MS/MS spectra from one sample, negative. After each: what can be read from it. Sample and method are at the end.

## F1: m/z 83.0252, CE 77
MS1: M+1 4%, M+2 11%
40.0068 1215, 41.0146 4783, 47.0312 579, 68.0020 1080 C2N2O-•, 83.0253 10000 precursor
Which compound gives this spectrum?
Likely formula C3H4N2O ([M-H]-, ion C3H3N2O-). Estimated probability 0.99. It comes off at 679 s.
Ranked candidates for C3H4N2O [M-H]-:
N-cyanoacetamide, CC(=O)NC#N 0.43
none of these 0.57

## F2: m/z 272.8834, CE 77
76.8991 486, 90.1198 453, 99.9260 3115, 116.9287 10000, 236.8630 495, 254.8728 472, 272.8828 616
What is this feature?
Not annotated. It comes off at 680 s.

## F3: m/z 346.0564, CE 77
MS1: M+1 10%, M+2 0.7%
78.9592 10000 O3P-, 96.9698 2079 H2O4P-, 134.0475 1184 C5H4N5-, 150.9807 249, 346.0571 578 precursor
What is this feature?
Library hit: adenosine 5'-monophosphate; C10H14N5O7P; [M-H]-; Nc1ncnc2c1ncn2C1OC(COP(=O)(O)O)C(O)C1O. Ambiguous: 3'-AMP (Nc1ncnc2c1ncn2C1OC(CO)C(OP(=O)(O)O)C1O) fits too. It comes off at 680 s.

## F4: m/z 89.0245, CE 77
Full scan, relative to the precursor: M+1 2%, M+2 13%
41.0035 969 C2HO- (loss of CH4O2), 43.0190 3289 C2H3O- (loss of CH2O2), 79.0124 602, 89.0246 10000 precursor
Which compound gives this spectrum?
Composition C3H5O3-; not identified further. Estimated probability 1.00. It comes off at 680 s.

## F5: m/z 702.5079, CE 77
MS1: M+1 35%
78.9591 1641 O3P-, 140.0122 475 C2H7NO4P-, 255.2327 3394 C16H31O2-, 267.1951 291, 267.2332 10000 C17H31O2-
Best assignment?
Lipid: PE 16:0_17:1 (C38H74NO8P, [M-H]-). It comes off at 681 s.

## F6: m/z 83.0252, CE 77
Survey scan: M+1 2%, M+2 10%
41.0146 3770, 41.9987 587 CNO- (loss of C2H3N), 50.0743 701, 68.0019 825 C2N2O-•, 83.0252 10000 precursor
Identity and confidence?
Likely formula C3H4N2O ([M-H]-, ion C3H3N2O-). Estimated probability 0.99. It comes off at 683 s.
Ranked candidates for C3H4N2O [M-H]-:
N-cyanoacetamide, CC(=O)NC#N 0.37
none of these 0.63

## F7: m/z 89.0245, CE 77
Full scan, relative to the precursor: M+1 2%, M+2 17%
41.0034 941 C2HO- (loss of CH4O2), 43.0190 4495 C2H3O- (loss of CH2O2), 46.0359 897, 89.0246 10000 precursor
Which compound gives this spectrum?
Composition C3H5O3-; not identified further. Estimated probability 1.00. It comes off at 684 s.

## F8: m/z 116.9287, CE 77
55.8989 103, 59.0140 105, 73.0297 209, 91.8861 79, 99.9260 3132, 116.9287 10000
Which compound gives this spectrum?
Unassigned. It comes off at 685 s.

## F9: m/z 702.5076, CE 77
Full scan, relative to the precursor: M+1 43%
78.9592 1677 O3P-, 140.0121 601 C2H7NO4P-, 255.2334 3745 C16H31O2-, 267.1963 364, 267.2332 10000 C17H31O2-, 267.2705 353, 567.8800 224
Best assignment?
Level 3: PE 16:0_17:1 | C38H74NO8P | [M-H]-. It comes off at 685 s.

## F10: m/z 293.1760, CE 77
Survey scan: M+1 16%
193.1600 818 C13H21O-, 220.1469 5674 C14H20O2-•, 221.1548 10000 C14H21O2- (loss of C3H4O2), 236.1059 6377 C13H16O4-•, 274.8812 1228
What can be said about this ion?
The ion is best explained as C17H25O4-. It comes off at 686 s.

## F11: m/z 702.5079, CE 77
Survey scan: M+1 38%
78.9591 1740 O3P-, 196.0381 496 C5H11NO5P-, 255.2329 3779 C16H31O2-, 267.2333 10000 C17H31O2-, 601.1053 224
What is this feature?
Lipid: PE 16:0_17:1 (C38H74NO8P, [M-H]-). It comes off at 689 s.

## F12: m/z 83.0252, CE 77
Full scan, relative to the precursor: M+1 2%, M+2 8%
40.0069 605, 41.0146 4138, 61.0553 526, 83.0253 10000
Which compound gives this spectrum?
Composition C3H3N2O-; not identified further. Estimated probability 1.00. It comes off at 690 s.
Ranked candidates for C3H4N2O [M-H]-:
1,3-Dihydroimidazol-2-one, O=c1[nH]cc[nH]1 0.30
Cyanoacetamide, N#CCC(N)=O 0.05
4H-1,3-oxazol-5-imine, N=C1CN=CO1 0.04
none of these 0.61

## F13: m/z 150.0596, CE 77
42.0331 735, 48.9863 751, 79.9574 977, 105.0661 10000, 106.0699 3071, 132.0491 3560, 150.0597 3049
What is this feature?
No confident match or formula. It comes off at 691 s.

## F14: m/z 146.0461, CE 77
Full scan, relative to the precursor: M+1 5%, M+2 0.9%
53.9002 634, 61.9885 10000, 102.0563 1937 C4H8NO2- (loss of CO2), 103.0597 6343, 129.0393 3484, 143.1282 526
Identity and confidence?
Composition C5H8NO4-; not identified further. Estimated probability 1.00. It comes off at 692 s.

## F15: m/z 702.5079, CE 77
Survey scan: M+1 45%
78.9592 1732 O3P-, 140.0120 497 C2H7NO4P-, 196.0383 217, 253.2156 202, 255.2330 2983 C16H31O2-, 267.1961 338, 267.2332 10000 C17H31O2-, 657.5795 203
Best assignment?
Fragments are those of a phosphatidylethanolamine. Mass fits PE 16:0_17:1, C38H74NO8P, as [M-H]-. Chain lengths come from the fragments; sn-positions and double-bond positions are open. It comes off at 693 s.

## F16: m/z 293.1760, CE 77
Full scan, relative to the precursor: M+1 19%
220.1469 5176 C14H20O2-•, 221.1548 10000 C14H21O2- (loss of C3H4O2), 236.1061 7354 C13H16O4-•, 252.3092 898
Annotation?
Likely formula C17H26O4 ([M-H]-, ion C17H25O4-). Estimated probability 0.98. It comes off at 694 s.
Ranked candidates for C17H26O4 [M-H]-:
CC(C)(C)C1=CC(O)(CCC(=O)O)C=C(C(C)(C)C)C1=O 0.36
CCOC(=O)C1=CC(O)(C(C)(C)C)C(=O)C(C(C)(C)C)=C1 0.04
(3,5-ditert-butyl-4-hydroxyphenyl) 3-hydroxypropanoate, CC(C)(C)c1cc(OC(=O)CCO)cc(C(C)(C)C)c1O 0.04
none of these 0.56

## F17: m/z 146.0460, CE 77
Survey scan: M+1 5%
102.0562 10000 C4H8NO2- (loss of CO2), 128.0355 3848 C5H6NO3- (loss of H2O), 146.0464 2761 precursor
Best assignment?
C5H9NO4, seen as [M-H]-; assigned to glutamic acid, NC(CCC(=O)O)C(=O)O. Estimated probability 0.96. It comes off at 695 s.
Ranked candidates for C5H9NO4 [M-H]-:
glutamic acid, NC(CCC(=O)O)C(=O)O 0.96
none of these 0.04

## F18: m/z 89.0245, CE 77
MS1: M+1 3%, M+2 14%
41.0035 1033 C2HO- (loss of CH4O2), 43.0190 4541 C2H3O- (loss of CH2O2), 61.0232 759, 89.0246 10000 precursor
Identity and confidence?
Composition C3H5O3-; not identified further. Estimated probability 1.00. It comes off at 695 s.

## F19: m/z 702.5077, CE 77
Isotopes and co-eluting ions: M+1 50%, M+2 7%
78.9592 1396 O3P-, 140.0121 327, 255.2330 3730 C16H31O2-, 267.1955 396, 267.2330 10000 C17H31O2-, 452.2804 213
What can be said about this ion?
Lipid: PE 16:0_17:1 (C38H74NO8P, [M-H]-). It comes off at 696 s.

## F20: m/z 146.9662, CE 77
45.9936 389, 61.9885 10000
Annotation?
Unassigned. It comes off at 698 s.

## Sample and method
Organism or sample type: Escherichia coli
Instrument: Thermo Orbitrap Exploris 240
Preparation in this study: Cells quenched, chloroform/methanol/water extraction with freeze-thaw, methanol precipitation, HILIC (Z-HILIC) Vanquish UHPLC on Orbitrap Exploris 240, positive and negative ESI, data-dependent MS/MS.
This injection: material: bacterial cell pellet; strain: clinical isolate; dose: 4x MIC; time: 4 h
Study: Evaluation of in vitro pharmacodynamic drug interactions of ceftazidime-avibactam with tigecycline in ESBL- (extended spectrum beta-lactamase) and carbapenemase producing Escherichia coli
